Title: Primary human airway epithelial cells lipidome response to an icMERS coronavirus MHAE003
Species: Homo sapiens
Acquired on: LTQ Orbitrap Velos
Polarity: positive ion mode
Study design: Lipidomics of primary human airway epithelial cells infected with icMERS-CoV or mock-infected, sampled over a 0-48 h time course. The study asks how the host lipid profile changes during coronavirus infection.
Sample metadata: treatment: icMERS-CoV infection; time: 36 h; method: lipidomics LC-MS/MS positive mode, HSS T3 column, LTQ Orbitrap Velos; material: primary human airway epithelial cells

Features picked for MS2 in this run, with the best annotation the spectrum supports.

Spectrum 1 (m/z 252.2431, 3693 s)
#1 m/z 98.097: 4.7 "C6H12N+"
#2 m/z 138.128: 7.7 "C9H16N+"
#3 m/z 140.143: 100.0 "C9H18N+"
#4 m/z 153.139: 47.4 "C9H17N2+"
#5 m/z 155.154: 4.9 "C9H19N2+"
#6 m/z 180.174: 14.0 "C12H22N+"
#7 m/z 195.185: 16.9 "C12H23N2+"
#8 m/z 252.244: 22.7 "precursor"
Call: Likely formula C15H29N3 ([M+H]+, ion C15H30N3+). Confidence 0.98.

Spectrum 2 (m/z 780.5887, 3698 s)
#1 m/z 93.070: 8.6 "C7H9+"
#2 m/z 95.086: 18.1 "C7H11+"
#3 m/z 109.101: 8.8 "C8H13+"
#4 m/z 120.966: 39.6
#5 m/z 121.101: 11.2 "C9H13+"
#6 m/z 135.117: 8.6 "C10H15+"
#7 m/z 146.982: 8.8
#8 m/z 164.008: 54.7
#9 m/z 292.300: 10.3 "C20H38N+"
#10 m/z 363.288: 12.8 "C23H39O3+"
#11 m/z 389.305: 20.4 "C25H41O3+"
#12 m/z 390.277: 18.1
#13 m/z 391.321: 100.0 "C25H43O3+"
#14 m/z 417.335: 9.1 "C27H45O3+"
#15 m/z 616.571: 7.6
#16 m/z 638.557: 10.3
#17 m/z 736.532: 26.4 "C42H75NO7P+"
#18 m/z 737.537: 19.1 "C42H76NO7P+•"
Call: Composition C45H83NO7P+; not identified further. Likely class: Glycerophospholipids. Confidence 1.00.

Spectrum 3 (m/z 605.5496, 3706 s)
#1 m/z 93.070: 11.7 "C7H9+"
#2 m/z 95.086: 100.0 "C7H11+"
#3 m/z 97.101: 76.2 "C7H13+"
#4 m/z 107.086: 11.4 "C8H11+"
#5 m/z 109.101: 90.1 "C8H13+"
#6 m/z 111.117: 47.3 "C8H15+"
#7 m/z 121.101: 32.3 "C9H13+"
#8 m/z 123.117: 48.5 "C9H15+"
#9 m/z 125.133: 17.9 "C9H17+"
#10 m/z 135.117: 30.6 "C10H15+"
#11 m/z 137.133: 25.5 "C10H17+"
#12 m/z 149.133: 16.5 "C11H17+"
#13 m/z 151.148: 22.7 "C11H19+"
#14 m/z 165.164: 11.9 "C12H21+"
#15 m/z 247.242: 13.1 "C18H31+"
#16 m/z 265.253: 26.7 "C18H33O+"
#17 m/z 267.269: 9.1 "C18H35O+"
#18 m/z 605.549: 89.8 "precursor"
Call: Likely formula C39H74O5 ([M+H-H2O]+, ion C39H73O4+). Confidence 0.95.

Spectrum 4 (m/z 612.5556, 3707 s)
#1 m/z 95.085: 38.1 "C7H11+"
#2 m/z 264.269: 76.6 "C18H34N+"
#3 m/z 283.263: 29.4 "C18H35O2+"
#4 m/z 313.274: 74.4 "C19H37O3+"
#5 m/z 324.363: 48.1 "C22H46N+"
#6 m/z 339.290: 59.1 "C21H39O3+"
#7 m/z 352.393: 63.2 "C24H50N+"
#8 m/z 357.068: 30.8
#9 m/z 370.367: 41.5 "C23H48NO2+"
#10 m/z 398.399: 100.0 "C25H52NO2+"
#11 m/z 412.415: 47.0 "C26H54NO2+"
#12 m/z 426.432: 28.4 "C27H56NO2+"
#13 m/z 440.446: 81.0 "C28H58NO2+"
#14 m/z 454.461: 28.9 "C29H60NO2+"
#15 m/z 468.477: 74.6 "C30H62NO2+"
#16 m/z 482.492: 28.9 "C31H64NO2+"
#17 m/z 578.617: 31.4
#18 m/z 594.622: 59.9
Call: Composition C37H74NO5+; not identified further. Likely class: Glycerolipids. Confidence 1.00.

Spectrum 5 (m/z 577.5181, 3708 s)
#1 m/z 93.070: 3.6 "C7H9+"
#2 m/z 95.086: 49.1 "C7H11+"
#3 m/z 97.101: 22.0 "C7H13+"
#4 m/z 107.086: 4.6 "C8H11+"
#5 m/z 109.101: 33.2 "C8H13+"
#6 m/z 111.117: 10.3 "C8H15+"
#7 m/z 121.101: 12.5 "C9H13+"
#8 m/z 123.117: 17.3 "C9H15+"
#9 m/z 125.132: 3.4 "C9H17+"
#10 m/z 135.117: 13.9 "C10H15+"
#11 m/z 137.132: 7.4 "C10H17+"
#12 m/z 149.132: 6.8 "C11H17+"
#13 m/z 151.148: 6.0 "C11H19+"
#14 m/z 165.164: 4.8 "C12H21+"
#15 m/z 239.237: 13.0 "C16H31O+"
#16 m/z 247.242: 8.0 "C18H31+"
#17 m/z 265.253: 17.5 "C18H33O+"
#18 m/z 577.519: 100.0 "precursor"
Call: Composition C37H69O4+; not identified further. Confidence 1.00.

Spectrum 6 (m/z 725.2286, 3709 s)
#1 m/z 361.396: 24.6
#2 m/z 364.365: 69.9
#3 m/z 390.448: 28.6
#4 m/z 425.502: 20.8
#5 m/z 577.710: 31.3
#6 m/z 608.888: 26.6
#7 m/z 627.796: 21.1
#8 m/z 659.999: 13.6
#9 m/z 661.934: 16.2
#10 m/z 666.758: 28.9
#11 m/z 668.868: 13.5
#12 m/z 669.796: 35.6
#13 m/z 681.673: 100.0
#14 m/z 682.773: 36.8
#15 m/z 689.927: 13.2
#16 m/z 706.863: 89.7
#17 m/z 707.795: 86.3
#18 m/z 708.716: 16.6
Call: Not annotated.

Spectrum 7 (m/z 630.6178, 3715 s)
#1 m/z 252.269: 11.9 "C17H34N+"
#2 m/z 264.269: 100.0 "C18H34N+"
#3 m/z 282.279: 18.7 "C18H36NO+"
Call: ceramide; Cer 18:1;O2/24:1; C42H81NO3; [M+H-H2O]+.

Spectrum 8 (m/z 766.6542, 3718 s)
#1 m/z 252.269: 12.6 "C17H34N+"
#2 m/z 264.269: 100.0 "C18H34N+"
#3 m/z 282.280: 12.0 "C18H36NO+"
#4 m/z 588.608: 4.3 "C40H78NO+"
Call: Likely formula C46H89NO8 ([M+H-H2O]+, ion C46H88NO7+). Confidence 0.99.

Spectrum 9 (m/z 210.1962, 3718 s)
#1 m/z 96.081: 11.8 "C6H10N+"
#2 m/z 98.097: 20.8 "C6H12N+"
#3 m/z 113.108: 10.7 "C6H13N2+"
#4 m/z 138.128: 32.5 "C9H16N+"
#5 m/z 148.112: 4.3
#6 m/z 153.139: 100.0 "C9H17N2+"
#7 m/z 193.170: 8.7 "C12H21N2+"
#8 m/z 210.194: 4.4 "precursor"
Call: Likely formula C12H23N3 ([M+H]+, ion C12H24N3+). Confidence 0.85.

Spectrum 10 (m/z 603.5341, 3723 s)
#1 m/z 93.070: 6.7 "C7H9+"
#2 m/z 95.086: 45.7 "C7H11+"
#3 m/z 97.101: 26.5 "C7H13+"
#4 m/z 107.086: 8.0 "C8H11+"
#5 m/z 109.101: 32.3 "C8H13+"
#6 m/z 111.117: 12.9 "C8H15+"
#7 m/z 121.101: 24.1 "C9H13+"
#8 m/z 123.117: 14.4 "C9H15+"
#9 m/z 135.117: 26.7 "C10H15+"
#10 m/z 137.133: 6.3 "C10H17+"
#11 m/z 149.133: 14.0 "C11H17+"
#12 m/z 151.148: 6.7 "C11H19+"
#13 m/z 163.148: 5.9 "C12H19+"
#14 m/z 165.164: 6.4 "C12H21+"
#15 m/z 177.164: 3.2 "C13H21+"
#16 m/z 247.242: 13.9 "C18H31+"
#17 m/z 265.253: 34.6 "C18H33O+"
#18 m/z 603.534: 100.0 "precursor"
Call: Likely formula C39H72O5 ([M+H-H2O]+, ion C39H71O4+). Confidence 0.96.

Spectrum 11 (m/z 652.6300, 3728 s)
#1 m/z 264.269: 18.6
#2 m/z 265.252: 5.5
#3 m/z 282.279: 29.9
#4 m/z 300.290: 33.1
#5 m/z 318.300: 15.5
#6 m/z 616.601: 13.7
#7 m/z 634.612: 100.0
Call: Unknown.

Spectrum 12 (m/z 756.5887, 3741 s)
#1 m/z 95.086: 7.5 "C7H11+"
#2 m/z 97.101: 4.3 "C7H13+"
#3 m/z 109.101: 4.7 "C8H13+"
#4 m/z 184.073: 6.1 "C5H15NO4P+"
#5 m/z 294.315: 7.9 "C20H40N+"
#6 m/z 339.289: 5.1 "C21H39O3+"
#7 m/z 364.261: 6.1
#8 m/z 365.305: 100.0 "C23H41O3+"
#9 m/z 367.321: 15.5 "C23H43O3+"
#10 m/z 392.293: 14.9
#11 m/z 393.336: 37.6 "C25H45O3+"
Call: Composition C43H83NO7P+; not identified further. Confidence 1.00.

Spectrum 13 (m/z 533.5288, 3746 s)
#1 m/z 95.086: 78.3 "C7H11+"
#2 m/z 97.101: 34.3 "C7H13+"
#3 m/z 109.065: 18.4 "C7H9O+"
#4 m/z 109.101: 100.0 "C8H13+"
#5 m/z 111.117: 23.6 "C8H15+"
#6 m/z 113.060: 84.4 "C6H9O2+"
#7 m/z 121.101: 19.1 "C9H13+"
#8 m/z 123.081: 23.6 "C8H11O+"
#9 m/z 123.117: 85.1 "C9H15+"
#10 m/z 127.075: 21.2 "C7H11O2+"
#11 m/z 137.096: 32.4 "C9H13O+"
#12 m/z 137.132: 63.3 "C10H17+"
#13 m/z 151.112: 22.0 "C10H15O+"
#14 m/z 151.148: 46.8 "C11H19+"
#15 m/z 155.107: 24.0 "C9H15O2+"
#16 m/z 165.164: 20.1 "C12H21+"
#17 m/z 179.143: 18.6 "C12H19O+"
#18 m/z 533.528: 15.4 "precursor"
Call: Composition C36H69O2+; not identified further. Confidence 0.93.

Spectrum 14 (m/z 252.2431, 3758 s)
#1 m/z 98.097: 4.7 "C6H12N+"
#2 m/z 138.128: 7.9 "C9H16N+"
#3 m/z 140.143: 100.0 "C9H18N+"
#4 m/z 153.139: 50.4 "C9H17N2+"
#5 m/z 155.154: 5.4 "C9H19N2+"
#6 m/z 180.174: 15.6 "C12H22N+"
#7 m/z 195.185: 16.3 "C12H23N2+"
#8 m/z 252.244: 21.9 "precursor"
Call: Likely formula C15H29N3 ([M+H]+, ion C15H30N3+). Confidence 0.98.

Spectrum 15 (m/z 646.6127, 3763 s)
#1 m/z 95.086: 14.5 "C7H11+"
#2 m/z 109.102: 11.6 "C8H13+"
#3 m/z 123.117: 12.2 "C9H15+"
#4 m/z 174.800: 7.6
#5 m/z 203.180: 10.5 "C15H23+"
#6 m/z 252.270: 14.2 "C17H34N+"
#7 m/z 259.239: 9.7
#8 m/z 264.269: 100.0 "C18H34N+"
#9 m/z 266.280: 10.3
#10 m/z 269.224: 15.8
#11 m/z 274.701: 7.6
#12 m/z 280.263: 10.5 "C18H34NO+"
#13 m/z 282.278: 14.3 "C18H36NO+"
#14 m/z 287.238: 26.0 "C20H31O+"
#15 m/z 288.242: 22.6
#16 m/z 321.980: 7.6
#17 m/z 341.304: 11.7 "C21H41O3+"
#18 m/z 342.311: 15.7
Call: Level 3: Cer 18:1;O2/24:2 | C42H79NO3 | [M+H]+.

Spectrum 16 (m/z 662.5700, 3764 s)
#1 m/z 95.086: 16.0 "C7H11+"
#2 m/z 97.101: 12.5 "C7H13+"
#3 m/z 109.101: 15.7 "C8H13+"
#4 m/z 123.118: 9.9 "C9H15+"
#5 m/z 153.807: 7.3
#6 m/z 191.180: 7.4 "C14H23+"
#7 m/z 252.267: 12.7 "C17H34N+"
#8 m/z 259.989: 8.3
#9 m/z 264.268: 33.8 "C18H34N+"
#10 m/z 287.239: 11.0 "C20H31O+"
#11 m/z 334.349: 7.3 "C23H44N+"
#12 m/z 341.306: 100.0 "C21H41O3+"
#13 m/z 361.275: 25.0 "C23H37O3+"
#14 m/z 476.750: 7.8
#15 m/z 542.230: 7.4
#16 m/z 568.672: 7.6
#17 m/z 644.630: 12.1
#18 m/z 647.434: 7.3
Call: Composition C41H76NO5+; not identified further. Confidence 0.97.

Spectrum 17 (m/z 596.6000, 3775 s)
#1 m/z 266.285: 15.0 "C18H36N+"
#2 m/z 284.295: 38.5 "C18H38NO+"
#3 m/z 294.316: 10.3 "C20H40N+"
#4 m/z 302.306: 5.6 "C18H40NO2+"
#5 m/z 312.327: 32.7 "C20H42NO+"
#6 m/z 560.576: 7.0 "C38H74NO+"
#7 m/z 578.587: 100.0 "C38H76NO2+"
Call: Cer 38:0;O2, C38H77NO3, [M+H]+ (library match). Only the total of carbons and double bonds is known.

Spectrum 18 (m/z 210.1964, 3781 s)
#1 m/z 96.081: 4.6 "C6H10N+"
#2 m/z 98.097: 20.8 "C6H12N+"
#3 m/z 113.107: 12.7 "C6H13N2+"
#4 m/z 138.128: 47.7 "C9H16N+"
#5 m/z 153.139: 100.0 "C9H17N2+"
#6 m/z 193.170: 9.5 "C12H21N2+"
#7 m/z 210.196: 20.0 "precursor"
Call: Likely formula C12H23N3 ([M+H]+, ion C12H24N3+). Confidence 0.85.

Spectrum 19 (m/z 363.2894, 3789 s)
#1 m/z 91.054: 16.3 "C7H7+"
#2 m/z 93.070: 45.9 "C7H9+"
#3 m/z 95.086: 74.1 "C7H11+"
#4 m/z 97.101: 10.3 "C7H13+"
#5 m/z 105.070: 13.7 "C8H9+"
#6 m/z 107.086: 32.2 "C8H11+"
#7 m/z 109.101: 38.3 "C8H13+"
#8 m/z 119.086: 13.6 "C9H11+"
#9 m/z 121.101: 30.9 "C9H13+"
#10 m/z 123.117: 11.8 "C9H15+"
#11 m/z 131.085: 12.0 "C10H11+"
#12 m/z 133.101: 12.5 "C10H13+"
#13 m/z 135.117: 23.5 "C10H15+"
#14 m/z 145.101: 11.1 "C11H13+"
#15 m/z 149.132: 9.4 "C11H17+"
#16 m/z 173.132: 9.7 "C13H17+"
#17 m/z 177.164: 9.4 "C13H21+"
#18 m/z 363.290: 100.0 "precursor"
Call: [M+H-H2O]+ of MG 20:3, C23H40O4. Confidence 0.93.

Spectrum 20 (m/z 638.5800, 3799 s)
#1 m/z 267.268: 43.6 "C18H35O+"
#2 m/z 281.247: 51.5
#3 m/z 282.251: 70.6
#4 m/z 283.264: 100.0 "C18H35O2+"
#5 m/z 296.330: 33.5 "C20H42N+"
#6 m/z 300.325: 18.7 "C19H42NO+"
#7 m/z 311.294: 80.5 "C20H39O2+"
#8 m/z 323.330: 32.4 "C22H43O+"
#9 m/z 324.363: 33.1 "C22H46N+"
#10 m/z 325.364: 27.2
#11 m/z 337.310: 12.2
#12 m/z 338.314: 14.8
#13 m/z 339.318: 21.6
#14 m/z 352.392: 26.8 "C24H50N+"
#15 m/z 353.397: 38.2
#16 m/z 396.382: 18.4 "C25H50NO2+"
#17 m/z 619.696: 49.5
#18 m/z 620.632: 26.6
Call: Composition C41H77NNaO2+; not identified further. Another ion of the same compound would help confirm this. Confidence 0.90.

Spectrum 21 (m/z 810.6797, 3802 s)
#1 m/z 184.073: 6.2
#2 m/z 252.269: 20.4 "C17H34N+"
#3 m/z 264.269: 100.0 "C18H34N+"
#4 m/z 282.279: 10.2 "C18H36NO+"
#5 m/z 292.300: 8.8 "C20H38N+"
#6 m/z 630.618: 12.1 "C42H80NO2+"
#7 m/z 632.634: 7.1 "C42H82NO2+"
Call: Fragments are those of a hexosylceramide. Mass fits HexCer 18:1;O2/24:1, C48H91NO8, as [M+H]+.

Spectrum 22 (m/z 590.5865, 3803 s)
#1 m/z 250.253: 26.7 "C17H32N+"
#2 m/z 252.269: 14.5 "C17H34N+"
#3 m/z 264.269: 100.0 "C18H34N+"
#4 m/z 268.263: 4.2 "C17H34NO+"
#5 m/z 282.279: 16.5 "C18H36NO+"
Call: Cer 18:1;O2/21:0, C39H77NO3, [M+H-H2O]+; ceramide by its class-specific fragments. Double-bond positions are not determined.

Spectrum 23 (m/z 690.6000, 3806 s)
#1 m/z 95.085: 21.8 "C7H11+"
#2 m/z 97.101: 11.3 "C7H13+"
#3 m/z 109.102: 14.7 "C8H13+"
#4 m/z 111.116: 8.8 "C8H15+"
#5 m/z 121.101: 12.0 "C9H13+"
#6 m/z 123.117: 16.3 "C9H15+"
#7 m/z 124.963: 6.1
#8 m/z 135.117: 11.9 "C10H15+"
#9 m/z 184.073: 50.8
#10 m/z 299.274: 18.0 "C22H35+"
#11 m/z 317.284: 18.7 "C22H37O+"
#12 m/z 339.289: 100.0 "C21H39O3+"
#13 m/z 367.323: 8.5 "C23H43O3+"
#14 m/z 391.321: 71.4 "C25H43O3+"
#15 m/z 518.413: 7.0
#16 m/z 549.485: 11.8 "C35H65O4+"
#17 m/z 655.567: 30.7 "C43H75O4+"
#18 m/z 672.683: 9.0
Call: Head-group and chain ions give diacylglycerol: DG 18:1_22:3, C43H76O5, [M+NH4]+. Double-bond positions are not determined.

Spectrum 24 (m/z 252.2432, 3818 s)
#1 m/z 98.097: 4.4 "C6H12N+"
#2 m/z 138.128: 7.3 "C9H16N+"
#3 m/z 140.143: 100.0 "C9H18N+"
#4 m/z 153.139: 48.2 "C9H17N2+"
#5 m/z 155.154: 4.6 "C9H19N2+"
#6 m/z 180.175: 13.8 "C12H22N+"
#7 m/z 195.185: 15.7 "C12H23N2+"
#8 m/z 252.244: 21.7 "precursor"
Call: Likely formula C15H29N3 ([M+H]+, ion C15H30N3+). Confidence 0.98.

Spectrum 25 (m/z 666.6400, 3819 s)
#1 m/z 264.269: 5.9 "C18H34N+"
#2 m/z 282.279: 10.5 "C18H36NO+"
#3 m/z 300.290: 12.2 "C18H38NO2+"
#4 m/z 311.295: 100.0 "C20H39O2+"
#5 m/z 318.301: 5.3 "C18H40NO3+"
#6 m/z 352.393: 7.3 "C24H50N+"
#7 m/z 353.397: 7.5
#8 m/z 647.726: 8.9
#9 m/z 648.627: 34.5 "C42H82NO3+"
Call: Likely formula C42H83NO4 ([M+H]+, ion C42H84NO4+). Confidence 0.91.

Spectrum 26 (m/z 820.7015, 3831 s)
#1 m/z 252.269: 11.5 "C17H34N+"
#2 m/z 264.269: 100.0 "C18H34N+"
#3 m/z 280.300: 6.2 "C19H38N+"
#4 m/z 282.279: 11.2 "C18H36NO+"
#5 m/z 292.300: 58.2 "C20H38N+"
#6 m/z 310.311: 6.5 "C20H40NO+"
#7 m/z 642.655: 7.0 "C44H84NO+"
#8 m/z 658.650: 4.3 "C44H84NO2+"
Call: Likely formula C50H95NO8 ([M+H-H2O]+, ion C50H94NO7+). Confidence 0.97.

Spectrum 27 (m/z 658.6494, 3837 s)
#1 m/z 252.269: 12.4 "C17H34N+"
#2 m/z 264.269: 100.0 "C18H34N+"
#3 m/z 282.279: 20.1 "C18H36NO+"
#4 m/z 292.300: 18.6 "C20H38N+"
#5 m/z 640.640: 5.6 "C44H82NO+"
#6 m/z 658.658: 4.3 "precursor"
Call: Head-group and chain ions give ceramide: Cer 18:1;O2/26:1, C44H85NO3, [M+H-H2O]+. Double-bond positions are not determined.

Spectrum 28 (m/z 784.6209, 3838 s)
#1 m/z 95.086: 9.4 "C7H11+"
#2 m/z 97.101: 5.8 "C7H13+"
#3 m/z 109.101: 6.5 "C8H13+"
#4 m/z 121.101: 4.6 "C9H13+"
#5 m/z 123.117: 4.2 "C9H15+"
#6 m/z 135.117: 4.3 "C10H15+"
#7 m/z 184.073: 33.2 "C5H15NO4P+"
#8 m/z 292.301: 4.4 "C20H38N+"
#9 m/z 294.316: 8.4 "C20H40N+"
#10 m/z 339.290: 6.7 "C21H39O3+"
#11 m/z 364.261: 5.4
#12 m/z 390.277: 11.3
#13 m/z 392.293: 17.3
#14 m/z 393.337: 100.0 "C25H45O3+"
#15 m/z 395.353: 68.0 "C25H47O3+"
#16 m/z 421.368: 34.7 "C27H49O3+"
Call: Composition C45H87NO7P+; not identified further. Confidence 1.00.

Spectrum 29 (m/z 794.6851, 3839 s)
#1 m/z 252.269: 12.5 "C17H34N+"
#2 m/z 264.269: 100.0 "C18H34N+"
#3 m/z 282.279: 11.7 "C18H36NO+"
#4 m/z 292.300: 6.3 "C20H38N+"
#5 m/z 616.639: 4.7 "C42H82NO+"
Call: Likely formula C48H93NO8 ([M+H-H2O]+, ion C48H92NO7+). Confidence 0.99.
